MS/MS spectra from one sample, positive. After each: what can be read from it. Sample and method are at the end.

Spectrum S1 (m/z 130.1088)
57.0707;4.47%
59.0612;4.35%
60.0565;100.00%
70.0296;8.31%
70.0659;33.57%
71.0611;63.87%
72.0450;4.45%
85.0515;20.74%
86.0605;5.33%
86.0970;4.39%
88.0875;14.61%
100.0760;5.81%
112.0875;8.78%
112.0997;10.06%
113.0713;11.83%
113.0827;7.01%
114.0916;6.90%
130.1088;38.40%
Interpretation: Ion C4H12N5+, likely [M+H]+ of C4H11N5; structure open. Class: Organonitrogen compounds. Retention 0.8 min.

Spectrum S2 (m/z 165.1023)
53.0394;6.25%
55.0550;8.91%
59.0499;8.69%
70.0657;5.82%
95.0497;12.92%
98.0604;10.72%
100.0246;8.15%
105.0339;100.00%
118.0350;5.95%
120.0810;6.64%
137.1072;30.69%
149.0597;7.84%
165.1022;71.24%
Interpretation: Composition C9H13N2O+; not identified further. Retention 1.5 min.

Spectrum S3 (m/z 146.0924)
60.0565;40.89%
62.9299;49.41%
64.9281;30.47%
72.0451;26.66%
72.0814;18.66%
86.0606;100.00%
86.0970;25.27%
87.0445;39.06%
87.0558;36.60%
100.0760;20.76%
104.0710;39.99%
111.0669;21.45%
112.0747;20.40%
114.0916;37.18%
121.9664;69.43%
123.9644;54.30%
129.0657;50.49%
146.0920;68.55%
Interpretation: Assigned ions: 129.0657 C5H9N2O2+, 104.0710 C4H10NO2+, 87.0558 C3H7N2O+, 87.0445 C4H7O2+, 86.0606 C4H8NO+, 72.0451 C3H6NO+. Ion C5H12N3O2+, likely [M+H]+ of C5H11N3O2; structure open. Retention 0.8 min.

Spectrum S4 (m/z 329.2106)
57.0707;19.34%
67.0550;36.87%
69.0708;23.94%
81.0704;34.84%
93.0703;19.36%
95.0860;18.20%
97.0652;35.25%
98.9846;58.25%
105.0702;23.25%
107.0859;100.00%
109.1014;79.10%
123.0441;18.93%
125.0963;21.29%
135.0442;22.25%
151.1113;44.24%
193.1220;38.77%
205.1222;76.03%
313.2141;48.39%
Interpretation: Fragment formulas: 205.1222 C13H17O2+, 193.1220 C12H17O2+, 151.1113 C10H15O+, 109.1014 C8H13+, 107.0859 C8H11+, 67.0550 C5H7+. Composition C21H29O3+; not identified further. Retention 0.4 min.

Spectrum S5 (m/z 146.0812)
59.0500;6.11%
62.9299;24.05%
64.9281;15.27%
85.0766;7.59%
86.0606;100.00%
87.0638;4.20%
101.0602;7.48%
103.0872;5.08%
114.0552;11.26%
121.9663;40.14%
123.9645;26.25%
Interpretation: Assigned ions: 114.0552 C5H8NO2+, 86.0606 C4H8NO+. Ion C6H12NO3+, likely [M+H]+ of C6H11NO3; structure open. Retention 1.4 min.

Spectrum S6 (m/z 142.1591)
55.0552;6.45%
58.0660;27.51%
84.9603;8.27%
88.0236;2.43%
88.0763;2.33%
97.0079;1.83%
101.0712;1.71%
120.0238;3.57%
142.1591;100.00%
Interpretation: Composition C9H20N+; not identified further. Retention 1.4 min.

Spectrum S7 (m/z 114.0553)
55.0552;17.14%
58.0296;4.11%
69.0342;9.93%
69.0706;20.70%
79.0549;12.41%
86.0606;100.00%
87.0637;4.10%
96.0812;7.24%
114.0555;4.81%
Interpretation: Assigned ions: 86.0606 C4H8NO+, 69.0342 C4H5O+, 58.0296 C2H4NO+, 55.0552 C4H7+. Composition C5H8NO2+; not identified further. Retention 1.4 min.
Chance of each structure: Glutarimide, O=C1CCCC(=O)N1 as [M+H]+ (0.08) | glutaramic acid, NC(=O)CCCC(=O)O as [M+H-H2O]+ (0.04) | 5-aminolevulinic acid, NCC(=O)CCC(=O)O as [M+H-H2O]+ (0.03) | not listed (0.85)

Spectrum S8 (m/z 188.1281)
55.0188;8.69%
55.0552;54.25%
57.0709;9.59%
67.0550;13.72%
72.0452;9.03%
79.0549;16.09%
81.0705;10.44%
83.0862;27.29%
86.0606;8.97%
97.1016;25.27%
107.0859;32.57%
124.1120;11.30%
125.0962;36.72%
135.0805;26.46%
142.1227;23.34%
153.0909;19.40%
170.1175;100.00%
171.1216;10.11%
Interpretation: Ion C9H18NO3+, likely [M+H]+ of C9H17NO3; structure open. Class: Fatty Acyls. Retention 0.9 min.
Chance of each structure for C9H17NO3 [M+H]+: 9-amino-9-oxononanoic acid, NC(=O)CCCCCCCC(=O)O (0.41) | not listed (0.59)

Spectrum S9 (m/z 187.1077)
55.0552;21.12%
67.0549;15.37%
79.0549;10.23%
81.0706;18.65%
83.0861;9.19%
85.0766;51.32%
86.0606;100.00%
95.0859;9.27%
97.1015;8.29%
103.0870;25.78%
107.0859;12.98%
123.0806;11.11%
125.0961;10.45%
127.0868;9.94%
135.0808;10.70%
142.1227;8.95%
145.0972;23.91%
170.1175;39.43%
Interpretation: Ion C8H15N2O3+, likely [M+H]+ of C8H14N2O3; structure open. Retention 1.5 min.
Chance of each structure for C8H14N2O3 [M+H]+: N-[2-(diacetylamino)ethyl]acetamide, CC(=O)NCCN(C(C)=O)C(C)=O (0.29) | not listed (0.71)

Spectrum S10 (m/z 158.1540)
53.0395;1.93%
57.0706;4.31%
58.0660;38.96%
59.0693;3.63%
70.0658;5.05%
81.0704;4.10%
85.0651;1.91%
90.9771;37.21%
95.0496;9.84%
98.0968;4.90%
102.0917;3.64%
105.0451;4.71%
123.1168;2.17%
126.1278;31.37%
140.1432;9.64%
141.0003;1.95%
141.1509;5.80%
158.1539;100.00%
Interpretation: Composition C9H20NO+; not identified further. Retention 0.8 min.

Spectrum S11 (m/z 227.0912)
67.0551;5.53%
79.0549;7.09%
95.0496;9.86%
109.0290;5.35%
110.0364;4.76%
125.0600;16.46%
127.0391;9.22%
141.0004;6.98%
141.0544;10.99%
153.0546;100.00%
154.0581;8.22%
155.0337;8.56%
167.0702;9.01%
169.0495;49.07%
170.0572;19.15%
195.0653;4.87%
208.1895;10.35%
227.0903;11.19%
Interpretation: Fragments: 169.0495 C8H9O4+, 153.0546 C8H9O3+, 141.0544 C7H9O3+, 125.0600 C7H9O2+. Ion C11H15O5+, likely [M+H]+ of C11H14O5; structure open. Retention 1.6 min.
Chance of each structure for C11H14O5 [M+H]+: 2,6-dimethoxy-1-acetonylquinol, COC1=CC(=O)C=C(OC)C1(O)CC(C)=O (0.43) | not listed (0.57)

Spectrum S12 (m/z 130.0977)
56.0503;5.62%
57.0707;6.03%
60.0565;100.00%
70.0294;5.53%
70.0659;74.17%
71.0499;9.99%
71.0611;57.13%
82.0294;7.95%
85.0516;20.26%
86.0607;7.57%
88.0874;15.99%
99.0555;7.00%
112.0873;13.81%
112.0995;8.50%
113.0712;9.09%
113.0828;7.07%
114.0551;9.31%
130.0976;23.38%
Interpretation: Assigned ions: 71.0611 C3H7N2+, 70.0659 C4H8N+. Composition C5H12N3O+; not identified further. Retention 0.8 min.

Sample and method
Study organism: Water
Preparation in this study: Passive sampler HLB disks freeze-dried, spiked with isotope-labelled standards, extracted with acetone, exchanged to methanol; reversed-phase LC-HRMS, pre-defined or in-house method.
Material: drinking water passive sampler extract
Method: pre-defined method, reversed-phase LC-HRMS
